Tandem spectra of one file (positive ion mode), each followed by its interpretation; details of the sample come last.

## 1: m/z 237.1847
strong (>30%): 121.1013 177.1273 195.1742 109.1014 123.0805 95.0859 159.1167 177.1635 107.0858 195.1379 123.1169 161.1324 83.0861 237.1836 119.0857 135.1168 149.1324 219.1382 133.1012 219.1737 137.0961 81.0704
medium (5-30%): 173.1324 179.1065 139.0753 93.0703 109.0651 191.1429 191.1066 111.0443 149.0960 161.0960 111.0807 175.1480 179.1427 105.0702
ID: Composition C15H25O2+; not identified further. Eluted at 7.6 min.
Peak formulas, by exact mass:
237.1836 C15H25O2+ precursor
195.1742 C13H23O+ (loss of C2H2O)
195.1379 C12H19O2+ (loss of C3H6)
191.1429 C13H19O+ (loss of C2H6O)
179.1427 C12H19O+ (loss of C3H6O)
179.1065 C11H15O2+ (loss of C4H10)
177.1635 C13H21+ (loss of C2H4O2)
177.1273 C12H17O+ (loss of C3H8O)
175.1480 C13H19+ (loss of C2H6O2)
173.1324 C13H17+ (loss of C2H8O2)
161.1324 C12H17+ (loss of C3H8O2)
159.1167 C12H15+ (loss of C3H10O2)
149.1324 C11H17+ (loss of C4H8O2)
149.0960 C10H13O+ (loss of C5H12O)
139.0753 C8H11O2+ (loss of C7H14)
123.1169 C9H15+
119.0857 C9H11+
111.0807 C7H11O+
111.0443 C6H7O2+
109.1014 C8H13+
109.0651 C7H9O+
107.0858 C8H11+
105.0702 C8H9+
95.0859 C7H11+
93.0703 C7H9+
83.0861 C6H11+
81.0704 C6H9+

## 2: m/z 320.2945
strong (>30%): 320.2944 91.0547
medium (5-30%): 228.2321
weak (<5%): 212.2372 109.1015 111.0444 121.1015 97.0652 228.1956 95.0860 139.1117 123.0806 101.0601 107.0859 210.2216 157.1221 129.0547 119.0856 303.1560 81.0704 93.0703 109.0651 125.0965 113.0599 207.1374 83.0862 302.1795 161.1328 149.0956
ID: Likely formula C21H38NO ([M]+, ion C21H38NO+). Class: Benzene and substituted derivatives. Eluted at 7.7 min.
Peak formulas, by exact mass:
320.2944 C21H38NO+ precursor
228.2321 C14H30NO+ (loss of C7H8)
212.2372 C14H30N+
91.0547 C7H7+
Chance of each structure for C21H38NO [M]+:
benzyl-(12-hydroxydodecyl)-dimethylazanium, C[N+](C)(CCCCCCCCCCCCO)Cc1ccccc1, p=48%
benzyl-(2-hydroxydodecyl)-dimethylazanium, CCCCCCCCCCC(O)C[N+](C)(C)Cc1ccccc1, p=12%
benzyl-(11-hydroxydodecyl)-dimethylazanium, CC(O)CCCCCCCCCC[N+](C)(C)Cc1ccccc1, p=10%
other, p=30%

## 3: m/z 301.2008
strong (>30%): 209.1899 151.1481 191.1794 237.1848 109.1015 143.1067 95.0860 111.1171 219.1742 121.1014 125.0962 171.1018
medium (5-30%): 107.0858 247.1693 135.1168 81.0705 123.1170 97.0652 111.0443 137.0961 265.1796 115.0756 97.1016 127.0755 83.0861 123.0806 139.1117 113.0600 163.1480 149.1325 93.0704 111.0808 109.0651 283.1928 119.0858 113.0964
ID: Likely formula C16H28O5 ([M+H]+, ion C16H29O5+). Eluted at 7.9 min.
Peak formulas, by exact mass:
265.1796 C16H25O3+ (loss of 2 H2O)
247.1693 C16H23O2+ (loss of 3 H2O)
237.1848 C15H25O2+ (loss of CH2O2 + H2O)
219.1742 C15H23O+ (loss of CH6O4)
209.1899 C14H25O+ (loss of C2H4O4)
191.1794 C14H23+
171.1018 C9H15O3+
163.1480 C12H19+
151.1481 C11H19+
149.1325 C11H17+
143.1067 C8H15O2+
139.1117 C9H15O+
127.0755 C7H11O2+
125.0962 C8H13O+
123.1170 C9H15+
119.0858 C9H11+
115.0756 C6H11O2+
113.0964 C7H13O+
113.0600 C6H9O2+
111.1171 C8H15+
111.0808 C7H11O+
111.0443 C6H7O2+
109.1015 C8H13+
109.0651 C7H9O+
107.0858 C8H11+
97.1016 C7H13+
97.0652 C6H9O+
95.0860 C7H11+
93.0704 C7H9+
83.0861 C6H11+
81.0705 C6H9+

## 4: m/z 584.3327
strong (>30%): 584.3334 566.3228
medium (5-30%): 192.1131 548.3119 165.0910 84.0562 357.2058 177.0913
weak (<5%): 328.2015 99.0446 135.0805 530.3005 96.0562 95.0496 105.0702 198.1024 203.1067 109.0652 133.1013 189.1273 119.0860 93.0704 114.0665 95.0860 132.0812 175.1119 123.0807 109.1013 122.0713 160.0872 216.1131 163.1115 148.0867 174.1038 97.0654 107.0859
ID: Composition C32H46N3O7+; not identified further. Eluted at 8.2 min.
Peak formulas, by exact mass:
584.3334 C32H46N3O7+ precursor
566.3228 C32H44N3O6+ (loss of H2O)
548.3119 C32H42N3O5+ (loss of 2 H2O)
530.3005 C29H42N2O7+•
216.1131 C12H14N3O+
203.1067 C13H15O2+
198.1024 C12H12N3+
192.1131 C10H14N3O+
189.1273 C13H17O+
177.0913 C11H13O2+
175.1119 C12H15O+
174.1038 C10H12N3+
165.0910 C10H13O2+
163.1115 C11H15O+
160.0872 C9H10N3+
148.0867 C8H10N3+
132.0812 C9H10N+
122.0713 C6H8N3+
119.0860 C9H11+
114.0665 C4H8N3O+
109.1013 C8H13+
109.0652 C7H9O+
107.0859 C8H11+
105.0702 C8H9+
99.0446 C5H7O2+
97.0654 C6H9O+
96.0562 C4H6N3+
95.0860 C7H11+
95.0496 C6H7O+
93.0704 C7H9+
84.0562 C3H6N3+
Chance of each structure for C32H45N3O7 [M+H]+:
CCNC(CCC1=CCNC(N)=C1)COc1cc(C2CC(O)CC(CCc3ccc(O)c(OC)c3)O2)cc(OC)c1O, p=10%
other, p=90%

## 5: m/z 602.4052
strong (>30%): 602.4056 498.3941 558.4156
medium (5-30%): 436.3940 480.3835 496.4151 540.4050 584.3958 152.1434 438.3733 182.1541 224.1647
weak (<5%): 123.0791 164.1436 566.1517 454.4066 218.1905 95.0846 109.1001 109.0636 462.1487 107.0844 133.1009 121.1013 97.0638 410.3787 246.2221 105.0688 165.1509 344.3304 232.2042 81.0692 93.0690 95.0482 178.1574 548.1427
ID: Tentative composition C35H56NO7+. Eluted at 8.8 min.
Peak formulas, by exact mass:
602.4056 C35H56NO7+ precursor
584.3958 C35H54NO6+ (loss of H2O)
558.4156 C34H56NO5+ (loss of CO2)
540.4050 C34H54NO4+ (loss of CH2O3)
498.3941 C32H52NO3+
496.4151 C33H54NO2+
480.3835 C32H50NO2+
454.4066 C31H52NO+
438.3733 C30H48NO+
436.3940 C31H50N+
224.1647 C13H22NO2+
182.1541 C11H20NO+
164.1436 C11H18N+
152.1434 C10H18N+

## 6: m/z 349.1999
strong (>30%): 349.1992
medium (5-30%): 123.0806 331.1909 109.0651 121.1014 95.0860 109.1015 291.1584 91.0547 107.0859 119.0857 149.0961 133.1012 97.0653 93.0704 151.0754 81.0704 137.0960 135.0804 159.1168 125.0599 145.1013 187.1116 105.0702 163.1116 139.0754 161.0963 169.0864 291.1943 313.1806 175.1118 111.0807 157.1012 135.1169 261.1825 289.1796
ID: No annotation. Eluted at 8.9 min.

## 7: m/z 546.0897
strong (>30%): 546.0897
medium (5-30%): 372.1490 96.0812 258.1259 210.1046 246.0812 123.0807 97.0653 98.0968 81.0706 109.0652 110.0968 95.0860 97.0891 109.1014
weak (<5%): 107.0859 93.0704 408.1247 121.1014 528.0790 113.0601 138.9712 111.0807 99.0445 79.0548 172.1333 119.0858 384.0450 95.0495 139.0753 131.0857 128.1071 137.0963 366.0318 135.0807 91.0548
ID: Best formula C22H21BrFN7O4 as [M+H]+; not identified further. Eluted at 9.0 min.
Peak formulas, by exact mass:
546.0897 C22H22BrFN7O4+ precursor
528.0790 C22H20BrFN7O3+ (loss of H2O)
408.1247 C21H17FN4O4+•
384.0450 C14H17BrN4O4+•
258.1259 C11H17FN3O3+
246.0812 C13H11FN2O2+•
210.1046 C10H13FN3O+
139.0753 C8H11O2+
131.0857 C10H11+
128.1071 C7H14NO+
119.0858 C9H11+
113.0601 C6H9O2+
111.0807 C7H11O+
110.0968 C7H12N+
109.1014 C8H13+
109.0652 C7H9O+
107.0859 C8H11+
99.0445 C5H7O2+
98.0968 C6H12N+
97.0653 C6H9O+
96.0812 C6H10N+
95.0860 C7H11+
95.0495 C6H7O+
81.0706 C6H9+

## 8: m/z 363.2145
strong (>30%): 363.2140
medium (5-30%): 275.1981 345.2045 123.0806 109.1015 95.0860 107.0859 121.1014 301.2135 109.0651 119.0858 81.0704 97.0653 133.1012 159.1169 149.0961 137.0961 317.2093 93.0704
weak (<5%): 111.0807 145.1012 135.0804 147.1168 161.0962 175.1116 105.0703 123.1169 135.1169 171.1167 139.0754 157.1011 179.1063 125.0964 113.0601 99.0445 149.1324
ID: Composition C19H32NaO5+; not identified further. This ion alone may not settle the call. Eluted at 9.2 min.
Peak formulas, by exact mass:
363.2140 C19H32NaO5+ precursor
345.2045 C19H30NaO4+ (loss of H2O)
317.2093 C18H30NaO3+ (loss of CH2O2)
275.1981 C16H28NaO2+ (loss of C3H4O3)
179.1063 C11H15O2+
175.1116 C12H15O+
171.1167 C13H15+
161.0962 C11H13O+
159.1169 C12H15+
157.1011 C12H13+
149.1324 C11H17+
149.0961 C10H13O+
147.1168 C11H15+
139.0754 C8H11O2+
125.0964 C8H13O+
123.1169 C9H15+
119.0858 C9H11+
113.0601 C6H9O2+
111.0807 C7H11O+
109.1015 C8H13+
109.0651 C7H9O+
107.0859 C8H11+
105.0703 C8H9+
99.0445 C5H7O2+
97.0653 C6H9O+
95.0860 C7H11+
93.0704 C7H9+
81.0704 C6H9+

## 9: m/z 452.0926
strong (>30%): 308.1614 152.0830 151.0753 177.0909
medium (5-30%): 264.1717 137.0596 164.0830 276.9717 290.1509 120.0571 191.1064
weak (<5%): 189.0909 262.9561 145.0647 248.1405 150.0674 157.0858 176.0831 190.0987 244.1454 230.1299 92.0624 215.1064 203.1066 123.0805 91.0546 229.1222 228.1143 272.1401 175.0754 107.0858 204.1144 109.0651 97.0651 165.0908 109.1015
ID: No confident match or formula. Eluted at 9.3 min.

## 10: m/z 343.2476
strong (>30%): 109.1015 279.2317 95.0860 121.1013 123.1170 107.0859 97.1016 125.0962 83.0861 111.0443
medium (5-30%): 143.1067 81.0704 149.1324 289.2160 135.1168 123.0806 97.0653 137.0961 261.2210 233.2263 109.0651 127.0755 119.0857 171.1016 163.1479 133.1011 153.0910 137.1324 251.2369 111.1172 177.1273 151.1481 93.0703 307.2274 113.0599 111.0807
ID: Likely formula C19H34O5 ([M+H]+, ion C19H35O5+). Eluted at 9.6 min.
Peak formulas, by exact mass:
307.2274 C19H31O3+ (loss of 2 H2O)
289.2160 C19H29O2+ (loss of 3 H2O)
279.2317 C18H31O2+ (loss of CH2O2 + H2O)
261.2210 C18H29O+ (loss of CH6O4)
251.2369 C17H31O+ (loss of C2H4O4)
233.2263 C17H29+
177.1273 C12H17O+
171.1016 C9H15O3+
163.1479 C12H19+
153.0910 C9H13O2+
151.1481 C11H19+
149.1324 C11H17+
143.1067 C8H15O2+
137.1324 C10H17+
127.0755 C7H11O2+
125.0962 C8H13O+
123.1170 C9H15+
119.0857 C9H11+
113.0599 C6H9O2+
111.1172 C8H15+
111.0807 C7H11O+
111.0443 C6H7O2+
109.1015 C8H13+
109.0651 C7H9O+
107.0859 C8H11+
97.1016 C7H13+
97.0653 C6H9O+
95.0860 C7H11+
93.0703 C7H9+
83.0861 C6H11+
81.0704 C6H9+
Chance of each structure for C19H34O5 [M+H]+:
2,2,14,14-tetramethyl-8-oxopentadecanedioic acid, CC(C)(CCCCCC(=O)CCCCCC(C)(C)C(=O)O)C(=O)O, p=14%
other, p=86%

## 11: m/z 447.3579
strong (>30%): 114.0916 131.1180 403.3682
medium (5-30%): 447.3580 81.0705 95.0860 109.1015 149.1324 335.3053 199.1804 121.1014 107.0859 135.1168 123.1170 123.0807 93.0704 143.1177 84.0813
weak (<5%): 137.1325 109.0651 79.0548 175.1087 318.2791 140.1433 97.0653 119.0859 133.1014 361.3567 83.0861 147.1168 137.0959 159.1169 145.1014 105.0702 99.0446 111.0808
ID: Likely formula C27H46N2O3 ([M+H]+, ion C27H47N2O3+). Eluted at 9.7 min.
Peak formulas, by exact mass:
447.3580 C27H47N2O3+ precursor
403.3682 C26H47N2O+ (loss of CO2)
199.1804 C11H23N2O+
149.1324 C11H17+
143.1177 C7H15N2O+
137.1325 C10H17+
131.1180 C6H15N2O+
123.1170 C9H15+
114.0916 C6H12NO+
109.1015 C8H13+
109.0651 C7H9O+
107.0859 C8H11+
95.0860 C7H11+
93.0704 C7H9+
84.0813 C5H10N+
81.0705 C6H9+
79.0548 C6H7+

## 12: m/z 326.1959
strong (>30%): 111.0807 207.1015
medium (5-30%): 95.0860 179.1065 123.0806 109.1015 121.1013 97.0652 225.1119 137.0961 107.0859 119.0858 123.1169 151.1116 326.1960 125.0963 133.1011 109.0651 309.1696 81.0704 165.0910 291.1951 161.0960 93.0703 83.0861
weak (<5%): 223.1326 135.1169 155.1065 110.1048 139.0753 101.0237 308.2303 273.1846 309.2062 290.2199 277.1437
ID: Tentative composition C17H28NO5+. Eluted at 9.7 min.
Peak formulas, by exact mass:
326.1960 C17H28NO5+ precursor
309.1696 C17H25O5+ (loss of NH3)
225.1119 C12H17O4+
223.1326 C13H19O3+
207.1015 C12H15O3+
179.1065 C11H15O2+
165.0910 C10H13O2+
161.0960 C11H13O+
155.1065 C9H15O2+
151.1116 C10H15O+
139.0753 C8H11O2+
125.0963 C8H13O+
123.1169 C9H15+
119.0858 C9H11+
111.0807 C7H11O+
109.1015 C8H13+
109.0651 C7H9O+
107.0859 C8H11+
101.0237 C4H5O3+
97.0652 C6H9O+
95.0860 C7H11+
93.0703 C7H9+
83.0861 C6H11+
81.0704 C6H9+

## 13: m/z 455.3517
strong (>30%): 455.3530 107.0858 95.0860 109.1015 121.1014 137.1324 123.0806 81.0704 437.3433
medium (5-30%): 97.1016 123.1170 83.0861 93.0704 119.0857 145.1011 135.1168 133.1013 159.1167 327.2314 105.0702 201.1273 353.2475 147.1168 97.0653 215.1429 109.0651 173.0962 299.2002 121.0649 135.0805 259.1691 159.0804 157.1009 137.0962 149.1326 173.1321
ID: Composition C30H47O3+; not identified further. Eluted at 9.7 min.
Peak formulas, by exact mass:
455.3530 C30H47O3+ precursor
437.3433 C30H45O2+ (loss of H2O)
353.2475 C24H33O2+
259.1691 C17H23O2+
215.1429 C15H19O+
201.1273 C14H17O+
173.1321 C13H17+
173.0962 C12H13O+
159.1167 C12H15+
159.0804 C11H11O+
157.1009 C12H13+
149.1326 C11H17+
147.1168 C11H15+
137.1324 C10H17+
123.1170 C9H15+
121.0649 C8H9O+
119.0857 C9H11+
109.1015 C8H13+
109.0651 C7H9O+
107.0858 C8H11+
105.0702 C8H9+
97.1016 C7H13+
97.0653 C6H9O+
95.0860 C7H11+
93.0704 C7H9+
83.0861 C6H11+
81.0704 C6H9+

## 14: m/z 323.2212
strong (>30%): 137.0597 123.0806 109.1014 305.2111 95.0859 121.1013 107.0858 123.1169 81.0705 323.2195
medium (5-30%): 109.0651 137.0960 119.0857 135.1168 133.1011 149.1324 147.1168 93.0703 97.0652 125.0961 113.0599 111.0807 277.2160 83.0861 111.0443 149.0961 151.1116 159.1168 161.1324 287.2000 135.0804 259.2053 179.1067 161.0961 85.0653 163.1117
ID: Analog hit: 6-Oxocativic acid | CC1=CC(=O)C2C(C)(C)CCCC2(C)C1CCC(C)CC(=O)O | [M+H]+ | delta +1.9793 | +O -CH2. 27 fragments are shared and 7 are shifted. That gives C19H30O4 ([M+H]+). Treat the relationship as a lead only. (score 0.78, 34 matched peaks). Eluted at 9.7 min.
Peak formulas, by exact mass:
323.2195 C19H31O4+ precursor
305.2111 C19H29O3+ (loss of H2O)
277.2160 C18H29O2+ (loss of CH2O2)
259.2053 C18H27O+ (loss of CH2O2 + H2O)
179.1067 C11H15O2+
163.1117 C11H15O+
161.1324 C12H17+
161.0961 C11H13O+
159.1168 C12H15+
151.1116 C10H15O+
149.1324 C11H17+
149.0961 C10H13O+
147.1168 C11H15+
137.0597 C8H9O2+
125.0961 C8H13O+
123.1169 C9H15+
119.0857 C9H11+
111.0807 C7H11O+
111.0443 C6H7O2+
109.1014 C8H13+
109.0651 C7H9O+
107.0858 C8H11+
97.0652 C6H9O+
95.0859 C7H11+
93.0703 C7H9+
85.0653 C5H9O+
83.0861 C6H11+
81.0705 C6H9+

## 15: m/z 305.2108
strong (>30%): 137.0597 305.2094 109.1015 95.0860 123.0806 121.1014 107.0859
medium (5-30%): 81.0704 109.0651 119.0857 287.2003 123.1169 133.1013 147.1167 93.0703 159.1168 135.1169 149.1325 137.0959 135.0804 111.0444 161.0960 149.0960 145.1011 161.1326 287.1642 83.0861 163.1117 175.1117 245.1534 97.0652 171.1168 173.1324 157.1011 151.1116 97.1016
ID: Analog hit: FA 18:4;O | [M+H-H2O]+ | delta +30.0106 | +CH2O. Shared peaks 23, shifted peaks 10. That gives C19H29O3+. The formula is firmer than the structure. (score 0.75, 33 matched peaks) Possibly an in-source product of scan 14. Eluted at 9.7 min.
Peak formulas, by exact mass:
305.2094 C19H29O3+ precursor
287.2003 C19H27O2+ (loss of H2O)
175.1117 C12H15O+
173.1324 C13H17+
171.1168 C13H15+
163.1117 C11H15O+
161.1326 C12H17+
161.0960 C11H13O+
159.1168 C12H15+
157.1011 C12H13+
151.1116 C10H15O+
149.0960 C10H13O+
147.1167 C11H15+
137.0597 C8H9O2+
123.1169 C9H15+
119.0857 C9H11+
109.1015 C8H13+
109.0651 C7H9O+
107.0859 C8H11+
97.1016 C7H13+
97.0652 C6H9O+
95.0860 C7H11+
93.0703 C7H9+
83.0861 C6H11+
81.0704 C6H9+

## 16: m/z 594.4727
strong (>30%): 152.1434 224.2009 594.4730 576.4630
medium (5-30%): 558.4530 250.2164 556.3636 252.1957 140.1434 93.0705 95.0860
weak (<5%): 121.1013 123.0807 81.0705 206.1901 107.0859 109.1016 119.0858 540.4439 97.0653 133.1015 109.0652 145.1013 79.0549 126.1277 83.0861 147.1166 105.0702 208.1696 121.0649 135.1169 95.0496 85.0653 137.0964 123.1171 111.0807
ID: Composition C35H64NO6+; not identified further. Eluted at 9.8 min.
Peak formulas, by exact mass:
594.4730 C35H64NO6+ precursor
576.4630 C35H62NO5+ (loss of H2O)
558.4530 C35H60NO4+ (loss of 2 H2O)
252.1957 C15H26NO2+
250.2164 C16H28NO+
224.2009 C14H26NO+
206.1901 C14H24N+
152.1434 C10H18N+
140.1434 C9H18N+
95.0860 C7H11+
93.0705 C7H9+
81.0705 C6H9+

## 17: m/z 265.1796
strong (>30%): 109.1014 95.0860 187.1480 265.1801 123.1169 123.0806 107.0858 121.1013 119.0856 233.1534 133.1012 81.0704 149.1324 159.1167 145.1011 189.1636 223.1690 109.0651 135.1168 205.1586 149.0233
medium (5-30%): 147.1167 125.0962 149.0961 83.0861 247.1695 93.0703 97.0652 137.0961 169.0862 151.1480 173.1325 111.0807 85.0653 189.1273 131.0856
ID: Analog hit: Sclareolide | CC1(C)CCCC2(C)C1CCC1(C)OC(=O)CC12 | [M+H-H2O]+ | delta +31.9898 | +O2. 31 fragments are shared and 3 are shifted. That gives C16H25O3+. The link is tentative. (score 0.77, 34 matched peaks). Eluted at 9.8 min.
Peak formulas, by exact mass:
265.1801 C16H25O3+ precursor
247.1695 C16H23O2+ (loss of H2O)
223.1690 C14H23O2+ (loss of C2H2O)
189.1636 C14H21+ (loss of C2H4O3)
187.1480 C14H19+ (loss of C2H6O3)
173.1325 C13H17+ (loss of C3H8O3)
169.0862 C9H13O3+ (loss of C7H12)
159.1167 C12H15+
149.1324 C11H17+
149.0961 C10H13O+
147.1167 C11H15+
131.0856 C10H11+
125.0962 C8H13O+
123.1169 C9H15+
119.0856 C9H11+
111.0807 C7H11O+
109.1014 C8H13+
109.0651 C7H9O+
107.0858 C8H11+
97.0652 C6H9O+
95.0860 C7H11+
93.0703 C7H9+
83.0861 C6H11+
81.0704 C6H9+

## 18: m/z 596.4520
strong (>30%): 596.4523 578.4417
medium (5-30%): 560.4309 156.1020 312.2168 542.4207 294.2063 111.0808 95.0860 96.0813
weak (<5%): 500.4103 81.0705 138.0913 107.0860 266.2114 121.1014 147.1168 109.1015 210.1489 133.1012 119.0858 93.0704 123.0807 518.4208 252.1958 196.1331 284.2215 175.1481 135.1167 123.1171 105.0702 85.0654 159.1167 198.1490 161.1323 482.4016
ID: Composition C34H62NO7+; not identified further. Eluted at 9.8 min.
Peak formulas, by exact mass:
596.4523 C34H62NO7+ precursor
578.4417 C34H60NO6+ (loss of H2O)
560.4309 C34H58NO5+ (loss of 2 H2O)
542.4207 C34H56NO4+ (loss of 3 H2O)
518.4208 C32H56NO4+ (loss of C2H6O3)
500.4103 C32H54NO3+ (loss of C2H8O4)
482.4016 C32H52NO2+
312.2168 C17H30NO4+
294.2063 C17H28NO3+
266.2114 C16H28NO2+
252.1958 C15H26NO2+
210.1489 C12H20NO2+
198.1490 C11H20NO2+
196.1331 C11H18NO2+
175.1481 C13H19+
161.1323 C12H17+
159.1167 C12H15+
156.1020 C8H14NO2+
147.1168 C11H15+
138.0913 C8H12NO+
123.1171 C9H15+
119.0858 C9H11+
111.0808 C7H11O+
109.1015 C8H13+
107.0860 C8H11+
105.0702 C8H9+
96.0813 C6H10N+
95.0860 C7H11+
93.0704 C7H9+
85.0654 C5H9O+
81.0705 C6H9+

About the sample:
Source given for the study: environmental samples
Acquired on: Q Exactive
Material: seawater dissolved organic matter
Extract: PPL solid-phase extraction
Dataset: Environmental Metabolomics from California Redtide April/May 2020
